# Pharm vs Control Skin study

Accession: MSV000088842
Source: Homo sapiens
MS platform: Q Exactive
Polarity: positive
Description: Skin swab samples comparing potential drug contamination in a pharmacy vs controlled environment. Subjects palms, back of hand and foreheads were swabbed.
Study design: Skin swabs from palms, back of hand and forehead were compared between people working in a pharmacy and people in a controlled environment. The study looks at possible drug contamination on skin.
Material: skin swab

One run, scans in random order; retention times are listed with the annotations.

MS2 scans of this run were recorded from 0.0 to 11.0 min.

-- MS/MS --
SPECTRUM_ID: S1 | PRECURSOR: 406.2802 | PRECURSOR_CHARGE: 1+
111.0078  42 C5H3O3+
129.0183  1000 C5H5O4+
157.0133  64 C6H5O5+
185.0811  870 C9H13O4+
259.1539  324 C13H23O5+
-> Ion C20H40NO7+, likely [M+NH4]+ of C20H36O7; structure open. Confidence 0.99. RT = 5.66 min.
Chance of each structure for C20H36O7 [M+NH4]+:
CCCCCCOC(=O)C(O)(CC(=O)OCCCC)CC(=O)OCCCC, p=28%
CCCCCCOC(=O)CC(O)(CC(=O)OCCCC)C(=O)OCCCC (in silico), p=15%
tributyl 2-ethoxypropane-1,2,3-tricarboxylate, CCCCOC(=O)CC(CC(=O)OCCCC)(OCC)C(=O)OCCCC, p=4%
something else, p=53%

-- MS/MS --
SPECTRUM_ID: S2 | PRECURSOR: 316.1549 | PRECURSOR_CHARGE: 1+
187.0756  75 C12H11O2+
241.1108  87
256.1339  119 C16H18NO2+ (loss of C2H4O2)
284.1002  49
298.1440  1000 C18H20NO3+ (loss of H2O)
298.1778  53
316.1550  821 C18H22NO4+ (precursor)
-> C18H21NO4, seen as [M+H]+. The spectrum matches oxycodone, COc1ccc2c3c1OC1C(=O)CCC4(O)C(C2)N(C)CCC314 (MSI level 2). No standard was run, so an isomer is possible. Compound class: Benzenoids / Phenanthrenes and derivatives. RT = 1.85 min

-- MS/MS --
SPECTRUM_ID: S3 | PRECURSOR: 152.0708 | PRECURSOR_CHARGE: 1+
59.0497  259 C3H7O+ (loss of C5H3NO)
110.0602  955 C6H8NO+ (loss of C2H2O)
152.0708  1000 C8H10NO2+ (precursor)
-> Ion formula C8H10NO2+; adduct and structure open. Confidence 1.00. RT = 0.62 min

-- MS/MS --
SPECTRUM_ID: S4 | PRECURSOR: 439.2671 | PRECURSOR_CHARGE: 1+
91.8893  38
91.8942  48
207.0626  67 C9H12NaO4+
225.0721  39
253.0694  75 C10H14NaO6+
271.0789  65 C10H16NaO7+
281.1360  167 C13H22NaO5+
327.1415  949 C14H24NaO7+
383.2030  48
439.2675  1000 C22H40NaO7+ (precursor)
-> Ion C22H40NaO7+, likely [M+Na]+ of C22H40O7; structure open. Class: Carboxylic acids and derivatives. Confidence 0.97. RT = 6.54 min.
Chance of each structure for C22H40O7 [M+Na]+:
CCCCOC(=O)CC(O)(CC(=O)OCC(CC)CCCC)C(=O)OCCCC, p=49%
CCCCOC(=O)CC(O)(CC(=O)OCCCC)C(=O)OCC(CC)CCCC, p=9%
CCCCCCCCOC(=O)CC(O)(CC(=O)OCCCC)C(=O)OCCCC, p=7%
something else, p=35%

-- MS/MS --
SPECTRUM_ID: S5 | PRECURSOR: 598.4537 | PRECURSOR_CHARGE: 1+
57.0340  1000 C3H5O+
59.0497  276 C3H7O+
81.0703  82 C6H9+
91.8906  97
99.0807  189 C6H11O+
115.0754  111 C6H11O2+
117.0911  68 C6H13O2+
157.1225  416 C9H17O2+
224.1125  76 C8H18NO6+
518.3743  208
-> Ion C30H64NO10+, likely [M+NH4]+ of C30H60O10; structure open. Class: Organooxygen compounds. Confidence 0.92. RT = 5.23 min.
Chance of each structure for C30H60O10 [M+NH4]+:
C=CCOCC(C)OCC(C)OCC(C)OCC(C)OCC(C)OCC(C)OCC(C)OCC(C)OCC(C)O (in silico), p=18%
C=CCOC(C)COC(C)COC(C)COC(C)COC(C)COC(C)COC(C)COC(C)COC(C)CO (in silico), p=5%
something else, p=77%

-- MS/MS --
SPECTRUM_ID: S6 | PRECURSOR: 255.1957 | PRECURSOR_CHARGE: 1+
57.0705  886 C4H9+
69.0703  942 C5H9+
81.0701  674 C6H9+
83.0857  1000 C6H11+
95.0856  700 C7H11+
97.0649  705 C6H9O+
97.1012  765 C7H13+
121.1013  758 C9H13+
149.1326  630 C11H17+
219.2110  647
-> Ion formula C15H27O3+; adduct and structure open. Confidence 0.99. RT = 5.27 min

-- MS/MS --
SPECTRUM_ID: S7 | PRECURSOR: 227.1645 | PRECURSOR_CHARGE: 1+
69.0703  789 C5H9+
85.0286  582
93.0700  520 C7H9+
97.0650  443 C6H9O+
107.0856  629 C8H11+
109.1013  625 C8H13+
121.1013  592 C9H13+
123.0805  473 C8H11O+
125.0962  451 C8H13O+
135.1169  1000 C10H15+ (loss of C3H8O3)
-> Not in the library, but it fragments like 5-Dodecanolide (CCCCCCCC1CCCC(=O)O1) offset by +27.9949 = +CO. Ion C13H23O3+, neutral C13H22O3. The formula is firmer than the structure. RT = 4.62 min

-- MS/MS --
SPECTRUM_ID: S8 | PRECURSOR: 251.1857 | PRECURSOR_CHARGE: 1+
57.0341  88 C3H5O+
59.0497  1000 C3H7O+
86.0965  50
117.0912  165 C6H13O2+
-> Ion C12H27O5+, likely [M+H]+ of C12H26O5; structure open. Class: Organooxygen compounds. Confidence 0.98. RT = 2.66 min.
Chance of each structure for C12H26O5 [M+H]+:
Tetrapropylene glycol, CC(O)COC(C)COC(C)COC(C)CO, p=48%
CC(O)COCC(C)OC(C)COCC(C)O, p=5%
1-[2-[2-(2-hydroxypropoxy)propoxy]propoxy]propan-2-ol, CC(O)COCC(C)OCC(C)OCC(C)O, p=4%
CC(O)COC(C)COCC(C)OCC(C)O, p=4%
something else, p=39%

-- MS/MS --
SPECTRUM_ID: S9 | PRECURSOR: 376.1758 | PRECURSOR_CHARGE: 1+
55.0547  54 C4H7+
71.0495  50 C4H7O+
71.0860  42 C5H11+
83.0493  129 C5H7O+
91.8921  49
101.0600  153 C5H9O2+
105.0336  61 C7H5O+
149.0600  1000 C9H9O2+
201.1492  51 C11H21O3+
297.2398  85
-> Ion formula C20H26NO6+; adduct and structure open. Class: Benzene and substituted derivatives. Confidence 0.99. RT = 4.97 min

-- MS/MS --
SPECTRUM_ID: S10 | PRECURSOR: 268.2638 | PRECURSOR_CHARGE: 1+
57.0705  331 C4H9+
69.0703  530 C5H9+
81.0701  346 C6H9+
83.0857  573 C6H11+
95.0856  329 C7H11+
97.1013  650 C7H13+
135.1168  356 C10H15+
233.2271  541 C17H29+ (loss of H2O + NH3)
251.2370  314 C17H31O+ (loss of NH3)
268.2639  1000 C17H34NO+ (precursor)
-> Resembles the [M+H]+ spectrum of FA 18:1 amide (m/z 282.2791); the precursor differs by -CH2. That gives C17H33NO ([M+H]+). Likely change: one CH2 fewer (demethylated form or lower homolog). The link is tentative. RT = 6.21 min

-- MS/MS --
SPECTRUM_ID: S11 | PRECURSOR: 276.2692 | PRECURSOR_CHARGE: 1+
57.0704  162 C4H9+
58.0656  164 C3H8N+
71.0858  93 C5H11+
72.0890  70
89.0598  234
90.0631  83
91.0543  629 C7H7+
107.0702  136
184.2062  262 C12H26N+ (loss of C7H8)
276.2687  1000 C19H34N+ (precursor)
-> Ion formula C19H34N+; adduct and structure open. Class: Benzene and substituted derivatives. Confidence 0.99. RT = 4.93 min

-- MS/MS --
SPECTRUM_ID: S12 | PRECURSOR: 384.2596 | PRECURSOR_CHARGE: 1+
87.0442  161 C4H7O2+
89.0599  1000 C4H9O2+
131.0706  54 C6H11O3+
133.0861  581 C6H13O3+
177.1127  70 C8H17O4+
184.0736  132 C9H12O4+•
-> Ion C17H38NO8+, likely [M+NH4]+ of C17H34O8; structure open. Class: Organooxygen compounds. Confidence 0.90. RT = 3.18 min.
Chance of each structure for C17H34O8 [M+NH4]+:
C=C(C)OCCOCCOCCOCCOCCOCCOCCO, p=20%
CC1(C)OCCOCCOCCOCCOCCOCCOCCO1 (in silico), p=15%
something else, p=65%

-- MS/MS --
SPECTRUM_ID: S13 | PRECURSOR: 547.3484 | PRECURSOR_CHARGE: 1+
55.0548  209 C4H7+
83.0857  198 C6H11+
97.1013  750 C7H13+
107.0857  254 C8H11+
125.0962  1000 C8H13O+
189.1123  549 C9H17O4+
217.1435  193 C11H21O4+
359.2435  194 C19H35O6+
369.2276  201 C20H33O6+
387.2379  323 C20H35O7+
-> Ion C28H51O10+, likely [M+H]+ of C28H50O10; structure open. Confidence 0.83. RT = 4.58 min

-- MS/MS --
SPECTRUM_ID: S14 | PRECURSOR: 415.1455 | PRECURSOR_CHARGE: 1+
81.0702  313 C6H9+
83.0858  148 C6H11+
97.1014  406 C7H13+
98.0965  471 C6H12N+
107.0857  249 C8H11+
125.0962  546 C8H13O+
189.1127  246
301.0303  238 C11H7F6O3+
398.1185  891 C17H18F6NO3+ (loss of NH3)
415.1458  1000 C17H21F6N2O3+ (precursor)
-> flecainide, O=C(NCC1CCCCN1)c1cc(OCC(F)(F)F)ccc1OCC(F)(F)F or a close isomer (C17H20F6N2O3, [M+H]+). Confidence 0.96. RT = 3.55 min.
Chance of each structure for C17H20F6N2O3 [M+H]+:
flecainide, O=C(NCC1CCCCN1)c1cc(OCC(F)(F)F)ccc1OCC(F)(F)F, p=26%
something else, p=74%

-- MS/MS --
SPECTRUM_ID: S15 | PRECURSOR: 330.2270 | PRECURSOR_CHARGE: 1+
86.0967  209
99.0439  197 C5H7O2+
107.0860  136 C8H11+
125.0964  311 C8H13O+
167.1070  215 C10H15O2+
209.1173  353
249.1490  307 C15H21O3+ (loss of C2H11NO2)
267.1594  1000 C15H23O4+ (loss of C2H9NO)
295.1912  140 C17H27O4+ (loss of H2O + NH3)
330.2297  151 C17H32NO5+ (precursor)
-> Ion formula C17H32NO5+; adduct and structure open. Confidence 0.94. RT = 3.01 min
